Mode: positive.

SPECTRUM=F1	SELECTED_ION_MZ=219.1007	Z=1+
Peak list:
x: 91.052; ab: 39
x: 137.060; ab: 40
x: 161.059; ab: 38; ion: C10H9O2+ (C3H6O lost)
x: 163.114; ab: 38
x: 165.056; ab: 60
x: 175.074; ab: 300; ion: C11H11O2+ (C2H4O lost)
x: 176.081; ab: 703; ion: C11H12O2+•
x: 177.085; ab: 54
x: 189.055; ab: 127
x: 204.077; ab: 883; ion: C12H12O3+•
x: 205.080; ab: 85
x: 219.101; ab: 999; ion: C13H15O3+ precursor
C13H15O3+; most likely C13H14O3 as [M+H]+. No structure assigned. Class: Benzopyrans. (p = 0.99). RT = 250 s.
Ranked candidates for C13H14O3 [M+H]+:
- 13% 7-methoxy-2,3,6-trimethylchromone, COc1cc2oc(C)c(C)c(=O)c2cc1C
- 8% 7-methoxy-2,3,8-trimethylchromen-4-one, COc1ccc2c(=O)c(C)c(C)oc2c1C
- 6% 2-ethyl-7-methoxy-5-methylchromen-4-one, CCc1cc(=O)c2c(C)cc(OC)cc2o1
- 4% 2-ethyl-7-methoxy-8-methylchromen-4-one, CCc1cc(=O)c2ccc(OC)c(C)c2o1
- 69% not listed

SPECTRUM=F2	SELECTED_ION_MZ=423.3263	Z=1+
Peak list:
x: 81.069; ab: 158; ion: C6H9+
x: 95.084; ab: 73; ion: C7H11+
x: 107.085; ab: 51; ion: C8H11+
x: 109.100; ab: 78; ion: C8H13+
x: 121.100; ab: 55; ion: C9H13+
x: 123.040; ab: 49
x: 137.095; ab: 58; ion: C9H13O+
x: 137.132; ab: 50; ion: C10H17+
x: 149.095; ab: 42; ion: C10H13O+
x: 149.131; ab: 61; ion: C11H17+
x: 164.082; ab: 103; ion: C10H12O2+•
x: 165.090; ab: 999; ion: C10H13O2+
x: 166.093; ab: 97
x: 177.088; ab: 50; ion: C11H13O2+
x: 191.106; ab: 61; ion: C12H15O2+
x: 203.105; ab: 79; ion: C13H15O2+
x: 205.121; ab: 180; ion: C13H17O2+
Composition C29H43O2+; not identified further. Class: Prenol lipids. (p = 1.00). RT = 423 s.
Ranked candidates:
- 30% Vatiquinone, CC(C)=CCCC(C)=CCCC(C)=CCCC(C)(O)CCC1=C(C)C(=O)C(C)=C(C)C1=O as [M+H-H2O]+
- 10% CC(C)=CCCC(C)=CC=CC(C)=CCCC1(C)CCc2c(C)c(O)c(C)c(C)c2O1 as [M+H]+
- 60% not listed

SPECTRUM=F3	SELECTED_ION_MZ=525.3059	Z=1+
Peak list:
x: 72.080; ab: 71; ion: C4H10N+
x: 86.095; ab: 321; ion: C5H12N+
x: 120.079; ab: 999; ion: C8H10N+
x: 121.083; ab: 102
x: 166.086; ab: 121
x: 185.163; ab: 210; ion: C10H21N2O+
x: 213.160; ab: 147
x: 219.149; ab: 716
x: 220.150; ab: 88
x: 233.164; ab: 686
x: 234.167; ab: 91
x: 247.142; ab: 263; ion: C14H19N2O2+
x: 261.159; ab: 264
x: 262.161; ab: 84
x: 265.154; ab: 145; ion: C14H21N2O3+
x: 279.171; ab: 212; ion: C20H23O+
x: 280.175; ab: 58
x: 360.229; ab: 93; ion: C25H30NO+ (C4H11N3O4 lost)
C29H41N4O5+; most likely C29H40N4O5 as [M+H]+. No structure assigned. (p = 0.97). RT = 230 s

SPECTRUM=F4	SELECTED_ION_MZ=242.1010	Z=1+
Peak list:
x: 121.101; ab: 88; ion: C9H13+ (C2H3NO5 lost)
x: 123.080; ab: 95
x: 124.038; ab: 101; ion: C6H6NO2+ (C5H10O3 lost)
x: 124.073; ab: 50
x: 134.023; ab: 203
x: 135.025; ab: 64
x: 137.045; ab: 73
x: 138.054; ab: 118; ion: C7H8NO2+ (C4H8O3 lost)
x: 139.063; ab: 185
x: 149.047; ab: 119
x: 150.055; ab: 94
x: 152.031; ab: 150
x: 166.048; ab: 103; ion: C8H8NO3+ (C3H8O2 lost)
x: 167.057; ab: 294; ion: C8H9NO3+•
x: 177.040; ab: 449; ion: C9H7NO3+•
x: 195.050; ab: 109; ion: C9H9NO4+•
x: 210.074; ab: 999; ion: C10H12NO4+ (CH4O lost)
x: 211.079; ab: 95
C11H16NO5+; most likely C11H15NO5 as [M+H]+. No structure assigned. (p = 0.98). RT = 240 s.
Ranked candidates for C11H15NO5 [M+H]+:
- 30% Methyl 2-amino-3,4,5-trimethoxybenzoate, COC(=O)c1cc(OC)c(OC)c(OC)c1N
- 7% methyl 6-amino-2,3,4-trimethoxybenzoate, COC(=O)c1c(N)cc(OC)c(OC)c1OC
- 4% methyl 2-amino-3,4,6-trimethoxybenzoate, COC(=O)c1c(OC)cc(OC)c(OC)c1N
- 59% not listed

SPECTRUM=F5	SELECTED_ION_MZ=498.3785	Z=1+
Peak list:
x: 95.048; ab: 433; ion: C6H7O+
x: 100.111; ab: 44; ion: C6H14N+
x: 123.042; ab: 49
x: 137.057; ab: 44
x: 144.099; ab: 40
x: 181.081; ab: 43
x: 236.148; ab: 999; ion: C10H22NO5+
x: 237.150; ab: 129
x: 249.111; ab: 43
x: 297.146; ab: 41
x: 337.272; ab: 89; ion: C21H37O3+ (C7H15NO3 lost)
x: 473.296; ab: 78
x: 480.368; ab: 151
x: 481.372; ab: 62
x: 498.378; ab: 986; ion: C28H52NO6+ precursor
Lipid: LDGTS 18:2 (C28H51NO6, [M+H]+). Double-bond position and branching are not determined. RT = 304 s

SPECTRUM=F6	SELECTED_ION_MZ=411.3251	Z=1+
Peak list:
x: 107.084; ab: 42; ion: C8H11+
x: 123.040; ab: 81
x: 145.101; ab: 56
x: 147.079; ab: 51; ion: C10H11O+
x: 158.071; ab: 55
x: 173.095; ab: 999; ion: C12H13O+
x: 174.097; ab: 120
x: 175.110; ab: 195; ion: C12H15O+
x: 191.105; ab: 763; ion: C12H15O2+
x: 192.109; ab: 138
x: 209.078; ab: 64
x: 213.126; ab: 45; ion: C15H17O+ (C13H26O lost)
x: 215.142; ab: 51
x: 223.093; ab: 70
x: 237.106; ab: 49
x: 393.319; ab: 107
x: 411.323; ab: 53; ion: C28H43O2+ precursor
Composition C28H43O2+; not identified further. (p = 1.00). RT = 381 s

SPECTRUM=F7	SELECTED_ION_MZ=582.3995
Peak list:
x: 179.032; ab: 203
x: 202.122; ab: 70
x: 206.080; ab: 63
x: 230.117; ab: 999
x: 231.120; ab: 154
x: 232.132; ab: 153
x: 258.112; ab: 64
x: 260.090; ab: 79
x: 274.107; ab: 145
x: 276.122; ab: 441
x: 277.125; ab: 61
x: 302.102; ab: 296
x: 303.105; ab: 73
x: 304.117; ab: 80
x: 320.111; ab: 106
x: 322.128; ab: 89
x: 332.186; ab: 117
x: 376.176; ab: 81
Not annotated. RT = 380 s

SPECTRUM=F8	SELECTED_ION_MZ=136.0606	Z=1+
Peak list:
x: 92.023; ab: 221; ion: C4H2N3+ (CH4N2 lost)
x: 94.039; ab: 63; ion: C4H4N3+ (CH2N2 lost)
x: 109.049; ab: 69; ion: C4H5N4+ (HCN lost)
x: 119.034; ab: 999; ion: C5H3N4+ (NH3 lost)
x: 120.036; ab: 82
x: 136.060; ab: 510; ion: C5H6N5+ precursor
Putatively Adenine (C5H5N5, [M+H]+): Nc1ncnc2[nH]cnc12. Compound class: Organoheterocyclic compounds / Imidazopyrimidines. RT = 15 s

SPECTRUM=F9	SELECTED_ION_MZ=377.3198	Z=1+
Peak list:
x: 95.086; ab: 146
x: 97.064; ab: 147
x: 109.102; ab: 85
x: 149.130; ab: 105
x: 157.100; ab: 999; ion: C12H13+
x: 158.102; ab: 78
x: 159.116; ab: 417; ion: C12H15+
x: 160.119; ab: 160
x: 171.116; ab: 173; ion: C13H15+
x: 195.111; ab: 87
x: 197.131; ab: 105; ion: C15H17+ (C13H24 lost)
x: 251.180; ab: 138
x: 252.185; ab: 90
x: 289.136; ab: 83
x: 319.187; ab: 146
x: 375.249; ab: 133
x: 375.290; ab: 91
x: 377.318; ab: 469; ion: C28H41+ precursor
Composition C28H41+; not identified further. Another ion of the same compound would help confirm this. (p = 0.98). RT = 397 s

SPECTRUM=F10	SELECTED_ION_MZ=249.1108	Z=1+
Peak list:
x: 67.052; ab: 220
x: 79.054; ab: 77; ion: C6H7+ (C8H10O4 lost)
x: 83.012; ab: 116; ion: C4H3O2+ (C10H14O2 lost)
x: 95.049; ab: 241; ion: C6H7O+ (C8H10O3 lost)
x: 105.042; ab: 93
x: 105.070; ab: 118; ion: C8H9+ (C6H8O4 lost)
x: 116.060; ab: 65
x: 123.078; ab: 88
x: 135.043; ab: 208; ion: C8H7O2+ (C6H10O2 lost)
x: 145.062; ab: 65
x: 153.053; ab: 164; ion: C8H9O3+ (C6H8O lost)
x: 163.038; ab: 105; ion: C9H7O3+ (C5H10O lost)
x: 167.084; ab: 100; ion: C13H11+ (CH6O4 lost)
x: 181.048; ab: 999; ion: C9H9O4+ (C5H8 lost)
x: 182.049; ab: 83
x: 189.085; ab: 75
x: 191.069; ab: 99; ion: C11H11O3+ (C3H6O lost)
x: 207.068; ab: 89
C14H17O4+; most likely C14H16O4 as [M+H]+. No structure assigned. (p = 0.89). RT = 220 s

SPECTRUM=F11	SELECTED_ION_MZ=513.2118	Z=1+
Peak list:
x: 95.048; ab: 898; ion: C6H7O+
x: 170.153; ab: 385
x: 179.033; ab: 466; ion: C9H7O4+
x: 181.048; ab: 636; ion: C9H9O4+
x: 181.084; ab: 157
x: 182.052; ab: 80
x: 189.090; ab: 74; ion: C12H13O2+
x: 197.043; ab: 221; ion: C9H9O5+
x: 203.105; ab: 92; ion: C13H15O2+
x: 207.064; ab: 173
x: 219.101; ab: 277
x: 231.100; ab: 108; ion: C14H15O3+
x: 247.095; ab: 999; ion: C14H15O4+
x: 248.099; ab: 161
x: 249.111; ab: 776; ion: C14H17O4+
x: 250.115; ab: 132
x: 256.072; ab: 299; ion: C15H12O4+•
x: 265.106; ab: 271
Composition C28H33O9+; not identified further. (p = 0.99). RT = 302 s.
Ranked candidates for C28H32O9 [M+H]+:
- 29% Bisvertinolone, CC=CC=CC(=O)C1=C(O)C2(C)C3C(C(=O)C=CC=CC)=C(O)C(C)=C(O)C3(C)OC2(O)C(C)(O)C1=O
- 71% not listed

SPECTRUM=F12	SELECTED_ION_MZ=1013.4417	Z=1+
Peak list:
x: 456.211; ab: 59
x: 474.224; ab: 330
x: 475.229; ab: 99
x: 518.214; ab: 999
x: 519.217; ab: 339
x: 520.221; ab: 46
Composition C56H66N2NaO14+; not identified further. (p = 0.99). RT = 261 s

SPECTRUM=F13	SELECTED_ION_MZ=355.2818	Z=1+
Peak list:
x: 81.069; ab: 162; ion: C6H9+
x: 93.068; ab: 75; ion: C7H9+
x: 95.084; ab: 192; ion: C7H11+
x: 109.100; ab: 197; ion: C8H13+
x: 119.083; ab: 125
x: 121.100; ab: 134; ion: C9H13+
x: 123.078; ab: 70; ion: C8H11O+
x: 123.116; ab: 78; ion: C9H15+
x: 133.100; ab: 138; ion: C10H13+
x: 137.095; ab: 83; ion: C9H13O+
x: 137.130; ab: 67; ion: C10H17+
x: 147.115; ab: 89; ion: C11H15+
x: 149.130; ab: 98
x: 161.131; ab: 123; ion: C12H17+ (C9H22O4 lost)
x: 209.077; ab: 71
x: 263.237; ab: 135
x: 337.276; ab: 83
x: 355.283; ab: 999; ion: C21H39O4+ precursor
C21H39O4+; most likely C21H38O4 as [M+H]+. No structure assigned. Class: Fatty Acyls. (p = 0.94). RT = 342 s

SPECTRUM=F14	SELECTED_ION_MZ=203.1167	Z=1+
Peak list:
x: 115.051; ab: 49
x: 117.068; ab: 82
x: 143.071; ab: 133; ion: C10H9N+•
x: 144.080; ab: 999; ion: C10H10N+ (C2H5NO lost)
x: 145.082; ab: 114
x: 155.057; ab: 101
Ion formula probably C12H15N2O+. May be an in-source fragment. (p = 0.70). RT = 188 s

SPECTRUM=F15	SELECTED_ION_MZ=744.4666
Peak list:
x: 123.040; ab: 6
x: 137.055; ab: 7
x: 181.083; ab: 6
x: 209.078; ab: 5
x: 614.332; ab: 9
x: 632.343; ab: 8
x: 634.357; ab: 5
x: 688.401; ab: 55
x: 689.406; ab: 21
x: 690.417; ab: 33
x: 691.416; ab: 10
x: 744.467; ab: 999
Unassigned. RT = 403 s

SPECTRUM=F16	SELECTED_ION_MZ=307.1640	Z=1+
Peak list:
x: 72.080; ab: 208; ion: C4H10N+
x: 95.048; ab: 48
x: 103.052; ab: 90
x: 114.090; ab: 273; ion: C6H12NO+ (C10H11NO3 lost)
x: 115.094; ab: 67
x: 120.079; ab: 999; ion: C8H10N+ (C8H13NO4 lost)
x: 121.083; ab: 67
x: 149.058; ab: 57; ion: C9H9O2+ (C7H14N2O2 lost)
x: 161.057; ab: 49
x: 163.038; ab: 83
x: 166.085; ab: 155; ion: C9H12NO2+ (C7H11NO2 lost)
x: 273.113; ab: 49
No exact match. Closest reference: Valylphenylalanine, CC(C)C(N)C(=O)NC(Cc1ccccc1)C(=O)O ([M+H]+ 265.1547), shifted by +42.0106 (+C2H2O). Formula C16H22N2O4, [M+H]+. The link is tentative. RT = 199 s

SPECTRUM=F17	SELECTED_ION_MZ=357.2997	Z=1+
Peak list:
x: 81.068; ab: 236; ion: C6H9+
x: 83.085; ab: 246; ion: C6H11+
x: 93.069; ab: 386; ion: C7H9+
x: 95.084; ab: 642; ion: C7H11+
x: 97.099; ab: 340
x: 107.084; ab: 344; ion: C8H11+
x: 109.100; ab: 397; ion: C8H13+
x: 121.099; ab: 645; ion: C9H13+
x: 123.116; ab: 200; ion: C9H15+
x: 135.116; ab: 999; ion: C10H15+
x: 149.131; ab: 320; ion: C11H17+
x: 165.163; ab: 172
x: 209.081; ab: 165
x: 223.092; ab: 166
x: 247.243; ab: 577
x: 265.253; ab: 643
x: 339.291; ab: 357
x: 355.282; ab: 227
C21H41O4+; most likely C21H40O4 as [M+H]+. No structure assigned. (p = 0.95). RT = 364 s

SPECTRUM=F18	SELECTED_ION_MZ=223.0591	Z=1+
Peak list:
x: 83.011; ab: 591; ion: C4H3O2+ (C7H8O3 lost)
x: 91.053; ab: 229; ion: C7H7+ (C4H4O5 lost)
x: 97.027; ab: 128; ion: C5H5O2+ (C6H6O3 lost)
x: 103.052; ab: 301
x: 107.010; ab: 121
x: 115.053; ab: 184; ion: C9H7+ (C2H4O5 lost)
x: 121.027; ab: 999; ion: C7H5O2+ (C4H6O3 lost)
x: 121.063; ab: 230; ion: C8H9O+ (C3H2O4 lost)
x: 122.032; ab: 107
x: 125.023; ab: 180; ion: C6H5O3+ (C5H6O2 lost)
x: 131.048; ab: 215; ion: C9H7O+ (C2H4O4 lost)
x: 135.044; ab: 128; ion: C8H7O2+ (C3H4O3 lost)
x: 149.023; ab: 279
x: 149.059; ab: 142; ion: C9H9O2+ (C2H2O3 lost)
x: 159.041; ab: 212; ion: C10H7O2+ (CH2O2 + H2O lost)
x: 177.054; ab: 414
x: 205.050; ab: 115
x: 223.060; ab: 238; ion: C11H11O5+ precursor
C11H11O5+; most likely C11H10O5 as [M+H]+. No structure assigned. (p = 0.99). RT = 174 s

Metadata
Source: Exophiala bonariae
Instrument: impact HD
Preparation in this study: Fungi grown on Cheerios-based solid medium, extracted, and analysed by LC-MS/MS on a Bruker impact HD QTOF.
Medium: Cheerios-based medium
Material: fungal culture extract
Study: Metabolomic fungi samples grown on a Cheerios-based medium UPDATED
Keywords: Metabolomic, fungi, Microbes, Cheerios
MassIVE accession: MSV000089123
